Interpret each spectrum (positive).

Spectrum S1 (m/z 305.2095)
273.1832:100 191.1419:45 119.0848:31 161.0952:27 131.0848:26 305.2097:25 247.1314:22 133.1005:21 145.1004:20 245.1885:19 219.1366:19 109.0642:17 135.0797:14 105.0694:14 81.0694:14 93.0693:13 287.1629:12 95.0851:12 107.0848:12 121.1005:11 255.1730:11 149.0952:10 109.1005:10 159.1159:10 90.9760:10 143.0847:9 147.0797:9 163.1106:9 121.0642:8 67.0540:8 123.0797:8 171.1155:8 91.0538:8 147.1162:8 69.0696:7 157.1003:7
Composition C19H29O3+; not identified further. It comes off at 8.7 min.
Peak formulas, by exact mass: 67.0540: C5H7+ | 69.0696: C5H9+ | 81.0694: C6H9+ | 91.0538: C7H7+ | 93.0693: C7H9+ | 95.0851: C7H11+ | 105.0694: C8H9+ | 107.0848: C8H11+ | 109.0642: C7H9O+ | 109.1005: C8H13+ | 119.0848: C9H11+ | 121.0642: C8H9O+ | 121.1005: C9H13+ | 123.0797: C8H11O+ | 131.0848: C10H11+ | 133.1005: C10H13+ | 135.0797: C9H11O+ | 143.0847: C11H11+ | 145.1004: C11H13+ | 147.0797: C10H11O+ | 147.1162: C11H15+ | 149.0952: C10H13O+ | 157.1003: C12H13+ | 159.1159: C12H15+ | 161.0952: C11H13O+ | 163.1106: C11H15O+ | 171.1155: C13H15+ | 191.1419: C13H19O+ | 219.1366: C14H19O2+ | 245.1885: C17H25O+ | 247.1314: C15H19O3+ | 255.1730: C18H23O+ | 273.1832: C18H25O2+ | 305.2097: C19H29O3+ precursor
Chance of each structure for C19H28O3 [M+H]+: CCC=CC=C1C(=O)C=CC1CCCCCCCC(=O)OC, p=0.20 | something else, p=0.80

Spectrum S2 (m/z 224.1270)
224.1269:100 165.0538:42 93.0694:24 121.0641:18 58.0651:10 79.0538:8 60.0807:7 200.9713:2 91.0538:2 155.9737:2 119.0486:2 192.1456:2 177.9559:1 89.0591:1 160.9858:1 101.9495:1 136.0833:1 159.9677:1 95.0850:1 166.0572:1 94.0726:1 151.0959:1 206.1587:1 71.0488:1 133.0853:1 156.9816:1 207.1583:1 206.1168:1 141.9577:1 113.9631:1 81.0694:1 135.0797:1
Composition C12H18NO3+; not identified further. It comes off at 8.8 min.
Peak formulas, by exact mass: 58.0651: C3H8N+ | 60.0807: C3H10N+ | 79.0538: C6H7+ | 91.0538: C7H7+ | 93.0694: C7H9+ | 119.0486: C8H7O+ | 121.0641: C8H9O+ | 165.0538: C9H9O3+ | 224.1269: C12H18NO3+ precursor

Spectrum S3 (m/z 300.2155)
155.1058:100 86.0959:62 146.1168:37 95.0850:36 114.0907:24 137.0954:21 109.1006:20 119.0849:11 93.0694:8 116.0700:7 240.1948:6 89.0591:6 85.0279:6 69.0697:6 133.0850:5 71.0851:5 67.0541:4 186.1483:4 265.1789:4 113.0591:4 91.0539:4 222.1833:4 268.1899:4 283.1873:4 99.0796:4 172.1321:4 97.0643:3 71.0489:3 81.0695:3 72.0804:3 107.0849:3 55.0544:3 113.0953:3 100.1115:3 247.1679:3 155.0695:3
Composition C16H30NO4+; not identified further. It comes off at 8.9 min.
Peak formulas, by exact mass: 67.0541: C5H7+ | 69.0697: C5H9+ | 71.0851: C5H11+ | 85.0279: C4H5O2+ | 86.0959: C5H12N+ | 93.0694: C7H9+ | 95.0850: C7H11+ | 109.1006: C8H13+ | 113.0591: C6H9O2+ | 114.0907: C6H12NO+ | 116.0700: C5H10NO2+ | 119.0849: C9H11+ | 137.0954: C9H13O+ | 146.1168: C7H16NO2+ | 155.1058: C9H15O2+ | 186.1483: C10H20NO2+ | 240.1948: C14H26NO2+ | 265.1789: C16H25O3+

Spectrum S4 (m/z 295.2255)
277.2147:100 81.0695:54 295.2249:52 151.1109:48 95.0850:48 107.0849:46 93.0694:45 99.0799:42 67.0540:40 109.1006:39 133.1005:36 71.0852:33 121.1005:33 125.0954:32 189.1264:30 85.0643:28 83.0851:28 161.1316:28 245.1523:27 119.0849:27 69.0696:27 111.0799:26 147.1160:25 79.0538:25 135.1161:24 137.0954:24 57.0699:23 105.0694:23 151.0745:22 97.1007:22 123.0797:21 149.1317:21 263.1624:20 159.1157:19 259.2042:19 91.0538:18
Composition C18H31O3+; not identified further. It comes off at 8.7 min.
Peak formulas, by exact mass: 57.0699: C4H9+ | 67.0540: C5H7+ | 69.0696: C5H9+ | 71.0852: C5H11+ | 79.0538: C6H7+ | 81.0695: C6H9+ | 83.0851: C6H11+ | 85.0643: C5H9O+ | 91.0538: C7H7+ | 93.0694: C7H9+ | 95.0850: C7H11+ | 97.1007: C7H13+ | 99.0799: C6H11O+ | 105.0694: C8H9+ | 107.0849: C8H11+ | 109.1006: C8H13+ | 111.0799: C7H11O+ | 119.0849: C9H11+ | 121.1005: C9H13+ | 123.0797: C8H11O+ | 125.0954: C8H13O+ | 133.1005: C10H13+ | 135.1161: C10H15+ | 137.0954: C9H13O+ | 147.1160: C11H15+ | 149.1317: C11H17+ | 151.0745: C9H11O2+ | 151.1109: C10H15O+ | 159.1157: C12H15+ | 161.1316: C12H17+ | 259.2042: C18H27O+ | 277.2147: C18H29O2+ | 295.2249: C18H31O3+ precursor

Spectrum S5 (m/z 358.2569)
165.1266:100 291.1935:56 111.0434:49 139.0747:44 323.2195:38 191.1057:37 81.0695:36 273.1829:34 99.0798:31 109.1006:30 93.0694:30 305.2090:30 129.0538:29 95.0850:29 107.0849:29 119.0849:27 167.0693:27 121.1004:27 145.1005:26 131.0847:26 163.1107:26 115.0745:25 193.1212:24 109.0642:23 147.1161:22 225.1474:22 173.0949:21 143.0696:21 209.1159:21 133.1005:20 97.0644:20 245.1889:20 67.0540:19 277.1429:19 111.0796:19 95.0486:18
Composition C19H36NO5+; not identified further. It comes off at 8.8 min.
Peak formulas, by exact mass: 67.0540: C5H7+ | 81.0695: C6H9+ | 93.0694: C7H9+ | 95.0486: C6H7O+ | 95.0850: C7H11+ | 97.0644: C6H9O+ | 99.0798: C6H11O+ | 107.0849: C8H11+ | 109.0642: C7H9O+ | 109.1006: C8H13+ | 111.0434: C6H7O2+ | 111.0796: C7H11O+ | 115.0745: C6H11O2+ | 119.0849: C9H11+ | 121.1004: C9H13+ | 129.0538: C6H9O3+ | 131.0847: C10H11+ | 133.1005: C10H13+ | 139.0747: C8H11O2+ | 143.0696: C7H11O3+ | 145.1005: C11H13+ | 147.1161: C11H15+ | 163.1107: C11H15O+ | 165.1266: C11H17O+ | 167.0693: C9H11O3+ | 173.0949: C12H13O+ | 191.1057: C12H15O2+ | 193.1212: C12H17O2+ | 225.1474: C13H21O3+ | 245.1889: C17H25O+ | 273.1829: C18H25O2+ | 291.1935: C18H27O3+ | 305.2090: C19H29O3+ | 323.2195: C19H31O4+

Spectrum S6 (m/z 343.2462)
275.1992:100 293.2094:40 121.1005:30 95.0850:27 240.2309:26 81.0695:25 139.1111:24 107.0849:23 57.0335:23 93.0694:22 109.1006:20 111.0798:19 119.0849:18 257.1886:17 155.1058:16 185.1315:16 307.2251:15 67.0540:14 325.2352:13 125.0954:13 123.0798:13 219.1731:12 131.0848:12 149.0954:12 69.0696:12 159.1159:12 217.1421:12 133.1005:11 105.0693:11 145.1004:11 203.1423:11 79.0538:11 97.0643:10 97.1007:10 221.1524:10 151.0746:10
Likely formula C19H34O5 ([M+H]+, ion C19H35O5+). It comes off at 8.8 min.
Peak formulas, by exact mass: 57.0335: C3H5O+ | 67.0540: C5H7+ | 69.0696: C5H9+ | 79.0538: C6H7+ | 81.0695: C6H9+ | 93.0694: C7H9+ | 95.0850: C7H11+ | 97.0643: C6H9O+ | 97.1007: C7H13+ | 105.0693: C8H9+ | 107.0849: C8H11+ | 109.1006: C8H13+ | 111.0798: C7H11O+ | 119.0849: C9H11+ | 121.1005: C9H13+ | 123.0798: C8H11O+ | 125.0954: C8H13O+ | 131.0848: C10H11+ | 133.1005: C10H13+ | 139.1111: C9H15O+ | 145.1004: C11H13+ | 149.0954: C10H13O+ | 151.0746: C9H11O2+ | 155.1058: C9H15O2+ | 159.1159: C12H15+ | 185.1315: C14H17+ | 217.1421: C11H21O4+ | 257.1886: C18H25O+ | 275.1992: C18H27O2+ | 293.2094: C18H29O3+ | 307.2251: C19H31O3+ | 325.2352: C19H33O4+

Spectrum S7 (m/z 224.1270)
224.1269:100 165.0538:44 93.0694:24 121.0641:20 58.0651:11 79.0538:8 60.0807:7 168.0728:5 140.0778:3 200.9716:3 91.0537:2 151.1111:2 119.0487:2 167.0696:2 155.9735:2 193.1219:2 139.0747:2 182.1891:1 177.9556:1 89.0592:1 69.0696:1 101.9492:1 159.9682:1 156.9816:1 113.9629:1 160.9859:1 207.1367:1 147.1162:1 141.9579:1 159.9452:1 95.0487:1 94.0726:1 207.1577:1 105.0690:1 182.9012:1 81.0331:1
Composition C12H18NO3+; not identified further. It comes off at 8.7 min.
Peak formulas, by exact mass: 58.0651: C3H8N+ | 60.0807: C3H10N+ | 79.0538: C6H7+ | 91.0537: C7H7+ | 93.0694: C7H9+ | 119.0487: C8H7O+ | 121.0641: C8H9O+ | 151.1111: C10H15O+ | 165.0538: C9H9O3+ | 167.0696: C9H11O3+ | 224.1269: C12H18NO3+ precursor
Chance of each structure for C12H18NO3 [M]+: tyrosine betaine, C[N+](C)(C)C(Cc1ccc(O)cc1)C(=O)O, p=0.10 | C[N+](C)(C)CC(OC(=O)O)c1ccccc1 (in silico), p=0.05 | something else, p=0.85

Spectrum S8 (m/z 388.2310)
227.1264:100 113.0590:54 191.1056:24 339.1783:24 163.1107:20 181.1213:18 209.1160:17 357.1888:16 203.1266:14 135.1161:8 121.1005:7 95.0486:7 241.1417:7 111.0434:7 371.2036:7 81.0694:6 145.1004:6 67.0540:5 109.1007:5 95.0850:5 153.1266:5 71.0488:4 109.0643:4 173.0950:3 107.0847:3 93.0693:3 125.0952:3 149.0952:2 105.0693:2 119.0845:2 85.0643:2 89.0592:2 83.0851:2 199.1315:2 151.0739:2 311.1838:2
Likely formula C19H30O7 ([M+NH4]+, ion C19H34NO7+). It comes off at 8.9 min.
Peak formulas, by exact mass: 67.0540: C5H7+ | 81.0694: C6H9+ | 95.0486: C6H7O+ | 95.0850: C7H11+ | 109.1007: C8H13+ | 111.0434: C6H7O2+ | 113.0590: C6H9O2+ | 121.1005: C9H13+ | 135.1161: C10H15+ | 145.1004: C11H13+ | 153.1266: C10H17O+ | 163.1107: C11H15O+ | 181.1213: C11H17O2+ | 191.1056: C12H15O2+ | 203.1266: C10H19O4+ | 209.1160: C12H17O3+ | 227.1264: C12H19O4+ | 241.1417: C13H21O4+ | 339.1783: C18H27O6+ | 357.1888: C18H29O7+ | 371.2036: C19H31O7+

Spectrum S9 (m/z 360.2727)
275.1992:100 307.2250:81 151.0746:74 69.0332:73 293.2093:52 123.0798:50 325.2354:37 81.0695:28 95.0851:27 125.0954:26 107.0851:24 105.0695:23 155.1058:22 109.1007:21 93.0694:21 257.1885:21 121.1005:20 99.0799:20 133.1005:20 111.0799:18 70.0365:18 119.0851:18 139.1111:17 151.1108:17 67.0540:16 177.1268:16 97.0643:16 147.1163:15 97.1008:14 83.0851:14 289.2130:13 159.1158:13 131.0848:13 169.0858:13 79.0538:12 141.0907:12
Composition C19H38NO5+; not identified further. It comes off at 8.8 min.
Peak formulas, by exact mass: 67.0540: C5H7+ | 69.0332: C4H5O+ | 79.0538: C6H7+ | 81.0695: C6H9+ | 83.0851: C6H11+ | 93.0694: C7H9+ | 95.0851: C7H11+ | 97.0643: C6H9O+ | 97.1008: C7H13+ | 99.0799: C6H11O+ | 105.0695: C8H9+ | 107.0851: C8H11+ | 109.1007: C8H13+ | 111.0799: C7H11O+ | 119.0851: C9H11+ | 121.1005: C9H13+ | 123.0798: C8H11O+ | 125.0954: C8H13O+ | 131.0848: C10H11+ | 133.1005: C10H13+ | 139.1111: C9H15O+ | 141.0907: C8H13O2+ | 147.1163: C11H15+ | 151.0746: C9H11O2+ | 151.1108: C10H15O+ | 155.1058: C9H15O2+ | 159.1158: C12H15+ | 169.0858: C9H13O3+ | 177.1268: C12H17O+ | 257.1885: C18H25O+ | 275.1992: C18H27O2+ | 293.2093: C18H29O3+ | 307.2250: C19H31O3+ | 325.2354: C19H33O4+

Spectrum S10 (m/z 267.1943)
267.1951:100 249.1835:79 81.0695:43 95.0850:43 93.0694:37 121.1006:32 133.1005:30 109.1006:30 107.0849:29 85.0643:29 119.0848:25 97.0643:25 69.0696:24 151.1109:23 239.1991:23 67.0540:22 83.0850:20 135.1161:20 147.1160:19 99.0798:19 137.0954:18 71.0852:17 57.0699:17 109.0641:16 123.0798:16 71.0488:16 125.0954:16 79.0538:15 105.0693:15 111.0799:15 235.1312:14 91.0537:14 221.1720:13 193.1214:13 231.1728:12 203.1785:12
Composition C16H27O3+; not identified further. It comes off at 8.8 min.
Peak formulas, by exact mass: 57.0699: C4H9+ | 67.0540: C5H7+ | 69.0696: C5H9+ | 71.0488: C4H7O+ | 71.0852: C5H11+ | 79.0538: C6H7+ | 81.0695: C6H9+ | 83.0850: C6H11+ | 85.0643: C5H9O+ | 91.0537: C7H7+ | 93.0694: C7H9+ | 95.0850: C7H11+ | 97.0643: C6H9O+ | 99.0798: C6H11O+ | 105.0693: C8H9+ | 107.0849: C8H11+ | 109.0641: C7H9O+ | 109.1006: C8H13+ | 111.0799: C7H11O+ | 119.0848: C9H11+ | 121.1006: C9H13+ | 123.0798: C8H11O+ | 125.0954: C8H13O+ | 133.1005: C10H13+ | 135.1161: C10H15+ | 137.0954: C9H13O+ | 147.1160: C11H15+ | 151.1109: C10H15O+ | 193.1214: C12H17O2+ | 203.1785: C15H23+ | 231.1728: C16H23O+ | 239.1991: C15H27O2+ | 249.1835: C16H25O2+ | 267.1951: C16H27O3+ precursor

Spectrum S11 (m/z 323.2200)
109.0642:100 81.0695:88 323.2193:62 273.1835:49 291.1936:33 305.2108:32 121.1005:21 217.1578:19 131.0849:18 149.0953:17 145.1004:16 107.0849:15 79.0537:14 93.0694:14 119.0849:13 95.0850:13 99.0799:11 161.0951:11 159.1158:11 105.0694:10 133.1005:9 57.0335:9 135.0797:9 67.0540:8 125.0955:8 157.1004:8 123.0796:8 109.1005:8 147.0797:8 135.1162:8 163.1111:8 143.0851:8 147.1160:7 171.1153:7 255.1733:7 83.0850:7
Composition C19H31O4+; not identified further. It comes off at 8.8 min.
Peak formulas, by exact mass: 57.0335: C3H5O+ | 67.0540: C5H7+ | 79.0537: C6H7+ | 81.0695: C6H9+ | 83.0850: C6H11+ | 93.0694: C7H9+ | 95.0850: C7H11+ | 99.0799: C6H11O+ | 105.0694: C8H9+ | 107.0849: C8H11+ | 109.0642: C7H9O+ | 109.1005: C8H13+ | 119.0849: C9H11+ | 121.1005: C9H13+ | 123.0796: C8H11O+ | 125.0955: C8H13O+ | 131.0849: C10H11+ | 133.1005: C10H13+ | 135.0797: C9H11O+ | 135.1162: C10H15+ | 143.0851: C11H11+ | 145.1004: C11H13+ | 147.0797: C10H11O+ | 147.1160: C11H15+ | 149.0953: C10H13O+ | 157.1004: C12H13+ | 159.1158: C12H15+ | 161.0951: C11H13O+ | 163.1111: C11H15O+ | 171.1153: C13H15+ | 217.1578: C15H21O+ | 255.1733: C18H23O+ | 273.1835: C18H25O2+ | 291.1936: C18H27O3+ | 323.2193: C19H31O4+ precursor

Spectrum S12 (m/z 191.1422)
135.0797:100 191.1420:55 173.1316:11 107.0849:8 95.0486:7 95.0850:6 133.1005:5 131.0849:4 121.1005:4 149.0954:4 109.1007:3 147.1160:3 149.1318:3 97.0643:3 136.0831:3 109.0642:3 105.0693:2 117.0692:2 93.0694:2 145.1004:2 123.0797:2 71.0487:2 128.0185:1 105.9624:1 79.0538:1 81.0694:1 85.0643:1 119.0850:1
Composition C13H19O+; not identified further. It comes off at 8.8 min.
Peak formulas, by exact mass: 95.0486: C6H7O+ | 95.0850: C7H11+ | 107.0849: C8H11+ | 121.1005: C9H13+ | 131.0849: C10H11+ | 133.1005: C10H13+ | 135.0797: C9H11O+ | 173.1316: C13H17+ | 191.1420: C13H19O+ precursor

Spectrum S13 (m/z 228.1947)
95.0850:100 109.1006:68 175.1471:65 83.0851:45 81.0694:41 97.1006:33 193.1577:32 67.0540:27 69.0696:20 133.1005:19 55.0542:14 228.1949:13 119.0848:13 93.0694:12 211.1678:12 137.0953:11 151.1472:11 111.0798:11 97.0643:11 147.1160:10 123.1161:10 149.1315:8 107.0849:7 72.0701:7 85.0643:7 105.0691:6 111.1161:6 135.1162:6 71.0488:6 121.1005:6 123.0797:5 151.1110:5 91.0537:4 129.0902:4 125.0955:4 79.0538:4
Composition C13H26NO2+; not identified further. Likely class: Fatty Acyls. It comes off at 8.9 min.
Peak formulas, by exact mass: 55.0542: C4H7+ | 67.0540: C5H7+ | 69.0696: C5H9+ | 71.0488: C4H7O+ | 81.0694: C6H9+ | 83.0851: C6H11+ | 85.0643: C5H9O+ | 91.0537: C7H7+ | 93.0694: C7H9+ | 95.0850: C7H11+ | 97.0643: C6H9O+ | 97.1006: C7H13+ | 105.0691: C8H9+ | 107.0849: C8H11+ | 109.1006: C8H13+ | 111.0798: C7H11O+ | 111.1161: C8H15+ | 119.0848: C9H11+ | 121.1005: C9H13+ | 123.0797: C8H11O+ | 123.1161: C9H15+ | 133.1005: C10H13+ | 135.1162: C10H15+ | 147.1160: C11H15+ | 149.1315: C11H17+ | 151.1110: C10H15O+ | 151.1472: C11H19+ | 175.1471: C13H19+ | 193.1577: C13H21O+ | 211.1678: C13H23O2+ | 228.1949: C13H26NO2+ precursor

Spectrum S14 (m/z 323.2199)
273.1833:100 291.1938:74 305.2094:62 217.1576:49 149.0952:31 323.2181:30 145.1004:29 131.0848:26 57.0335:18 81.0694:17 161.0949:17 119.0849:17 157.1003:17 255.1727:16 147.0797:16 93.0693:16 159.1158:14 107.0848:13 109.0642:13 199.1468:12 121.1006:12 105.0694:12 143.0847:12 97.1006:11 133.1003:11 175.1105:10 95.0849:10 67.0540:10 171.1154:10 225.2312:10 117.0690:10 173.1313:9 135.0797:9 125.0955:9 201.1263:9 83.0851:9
Composition C19H31O4+; not identified further. It comes off at 8.9 min.
Peak formulas, by exact mass: 57.0335: C3H5O+ | 67.0540: C5H7+ | 81.0694: C6H9+ | 83.0851: C6H11+ | 93.0693: C7H9+ | 95.0849: C7H11+ | 97.1006: C7H13+ | 105.0694: C8H9+ | 107.0848: C8H11+ | 109.0642: C7H9O+ | 117.0690: C9H9+ | 119.0849: C9H11+ | 121.1006: C9H13+ | 125.0955: C8H13O+ | 131.0848: C10H11+ | 133.1003: C10H13+ | 135.0797: C9H11O+ | 143.0847: C11H11+ | 145.1004: C11H13+ | 147.0797: C10H11O+ | 149.0952: C10H13O+ | 157.1003: C12H13+ | 159.1158: C12H15+ | 161.0949: C11H13O+ | 171.1154: C13H15+ | 173.1313: C13H17+ | 175.1105: C12H15O+ | 217.1576: C15H21O+ | 255.1727: C18H23O+ | 273.1833: C18H25O2+ | 291.1938: C18H27O3+ | 305.2094: C19H29O3+ | 323.2181: C19H31O4+ precursor

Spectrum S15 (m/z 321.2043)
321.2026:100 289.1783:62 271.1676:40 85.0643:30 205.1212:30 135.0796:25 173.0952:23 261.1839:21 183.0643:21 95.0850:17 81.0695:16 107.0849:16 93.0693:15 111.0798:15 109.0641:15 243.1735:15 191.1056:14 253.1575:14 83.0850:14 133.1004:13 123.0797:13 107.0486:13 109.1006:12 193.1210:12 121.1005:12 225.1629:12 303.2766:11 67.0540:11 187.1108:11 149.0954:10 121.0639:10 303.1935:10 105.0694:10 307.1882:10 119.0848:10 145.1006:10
Composition C19H29O4+; not identified further. It comes off at 8.9 min.
Peak formulas, by exact mass: 67.0540: C5H7+ | 81.0695: C6H9+ | 83.0850: C6H11+ | 85.0643: C5H9O+ | 93.0693: C7H9+ | 95.0850: C7H11+ | 105.0694: C8H9+ | 107.0486: C7H7O+ | 107.0849: C8H11+ | 109.0641: C7H9O+ | 109.1006: C8H13+ | 111.0798: C7H11O+ | 119.0848: C9H11+ | 121.0639: C8H9O+ | 121.1005: C9H13+ | 123.0797: C8H11O+ | 133.1004: C10H13+ | 135.0796: C9H11O+ | 145.1006: C11H13+ | 149.0954: C10H13O+ | 173.0952: C12H13O+ | 183.0643: C9H11O4+ | 187.1108: C13H15O+ | 191.1056: C12H15O2+ | 193.1210: C12H17O2+ | 205.1212: C13H17O2+ | 225.1629: C17H21+ | 243.1735: C17H23O+ | 253.1575: C18H21O+ | 261.1839: C17H25O2+ | 271.1676: C18H23O2+ | 289.1783: C18H25O3+ | 303.1935: C19H27O3+ | 307.1882: C18H27O4+ | 321.2026: C19H29O4+ precursor

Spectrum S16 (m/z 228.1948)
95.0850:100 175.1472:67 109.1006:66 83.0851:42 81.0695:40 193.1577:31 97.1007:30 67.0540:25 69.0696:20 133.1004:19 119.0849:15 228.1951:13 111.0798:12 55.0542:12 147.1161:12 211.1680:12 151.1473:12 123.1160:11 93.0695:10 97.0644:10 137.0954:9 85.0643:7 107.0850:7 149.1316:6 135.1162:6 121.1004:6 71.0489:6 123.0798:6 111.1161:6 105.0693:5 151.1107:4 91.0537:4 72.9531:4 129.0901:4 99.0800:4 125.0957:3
Composition C13H26NO2+; not identified further. Likely class: Fatty Acyls. It comes off at 8.8 min.
Peak formulas, by exact mass: 55.0542: C4H7+ | 67.0540: C5H7+ | 69.0696: C5H9+ | 71.0489: C4H7O+ | 81.0695: C6H9+ | 83.0851: C6H11+ | 85.0643: C5H9O+ | 93.0695: C7H9+ | 95.0850: C7H11+ | 97.0644: C6H9O+ | 97.1007: C7H13+ | 105.0693: C8H9+ | 107.0850: C8H11+ | 109.1006: C8H13+ | 111.0798: C7H11O+ | 111.1161: C8H15+ | 119.0849: C9H11+ | 121.1004: C9H13+ | 123.0798: C8H11O+ | 123.1160: C9H15+ | 133.1004: C10H13+ | 135.1162: C10H15+ | 147.1161: C11H15+ | 149.1316: C11H17+ | 151.1107: C10H15O+ | 151.1473: C11H19+ | 175.1472: C13H19+ | 193.1577: C13H21O+ | 211.1680: C13H23O2+ | 228.1951: C13H26NO2+ precursor

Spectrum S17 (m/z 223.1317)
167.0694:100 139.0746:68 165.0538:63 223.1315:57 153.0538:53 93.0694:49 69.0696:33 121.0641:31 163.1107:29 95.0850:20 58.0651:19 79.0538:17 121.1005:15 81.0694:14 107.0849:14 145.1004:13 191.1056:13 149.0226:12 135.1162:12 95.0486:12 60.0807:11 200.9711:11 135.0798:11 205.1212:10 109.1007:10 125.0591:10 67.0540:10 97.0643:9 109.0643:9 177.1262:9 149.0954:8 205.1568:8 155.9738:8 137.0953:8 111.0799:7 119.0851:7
Composition C13H19O3+; not identified further. It comes off at 8.7 min.
Peak formulas, by exact mass: 67.0540: C5H7+ | 69.0696: C5H9+ | 79.0538: C6H7+ | 81.0694: C6H9+ | 93.0694: C7H9+ | 95.0486: C6H7O+ | 95.0850: C7H11+ | 97.0643: C6H9O+ | 107.0849: C8H11+ | 109.0643: C7H9O+ | 109.1007: C8H13+ | 111.0799: C7H11O+ | 119.0851: C9H11+ | 121.0641: C8H9O+ | 121.1005: C9H13+ | 125.0591: C7H9O2+ | 135.0798: C9H11O+ | 135.1162: C10H15+ | 137.0953: C9H13O+ | 139.0746: C8H11O2+ | 145.1004: C11H13+ | 149.0954: C10H13O+ | 153.0538: C8H9O3+ | 163.1107: C11H15O+ | 165.0538: C9H9O3+ | 167.0694: C9H11O3+ | 177.1262: C12H17O+ | 191.1056: C12H15O2+ | 205.1212: C13H17O2+ | 223.1315: C13H19O3+ precursor

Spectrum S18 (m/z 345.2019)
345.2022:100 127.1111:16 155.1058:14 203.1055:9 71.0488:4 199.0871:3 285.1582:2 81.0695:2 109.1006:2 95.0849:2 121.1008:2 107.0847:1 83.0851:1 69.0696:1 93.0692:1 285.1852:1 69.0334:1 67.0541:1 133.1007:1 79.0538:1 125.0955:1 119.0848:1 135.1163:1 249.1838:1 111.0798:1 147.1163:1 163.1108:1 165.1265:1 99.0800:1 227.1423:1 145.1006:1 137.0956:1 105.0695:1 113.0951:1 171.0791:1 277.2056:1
Composition C19H30NaO4+; not identified further. This ion alone may not settle the call. It comes off at 8.8 min.
Peak formulas, by exact mass: 67.0541: C5H7+ | 69.0334: C4H5O+ | 69.0696: C5H9+ | 71.0488: C4H7O+ | 79.0538: C6H7+ | 81.0695: C6H9+ | 83.0851: C6H11+ | 93.0692: C7H9+ | 95.0849: C7H11+ | 99.0800: C6H11O+ | 105.0695: C8H9+ | 107.0847: C8H11+ | 109.1006: C8H13+ | 111.0798: C7H11O+ | 113.0951: C7H13O+ | 119.0848: C9H11+ | 121.1008: C9H13+ | 125.0955: C8H13O+ | 127.1111: C8H15O+ | 133.1007: C10H13+ | 135.1163: C10H15+ | 137.0956: C9H13O+ | 145.1006: C11H13+ | 147.1163: C11H15+ | 155.1058: C9H15O2+ | 163.1108: C11H15O+ | 165.1265: C11H17O+ | 171.0791: C12H11O+ | 203.1055: C13H15O2+ | 227.1423: C16H19O+ | 249.1838: C16H25O2+ | 345.2022: C19H30NaO4+ precursor

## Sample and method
Source given for the study: environmental samples
Material: algae extract
Extract: PPL solid-phase extraction
Method: laboratory 30
Title: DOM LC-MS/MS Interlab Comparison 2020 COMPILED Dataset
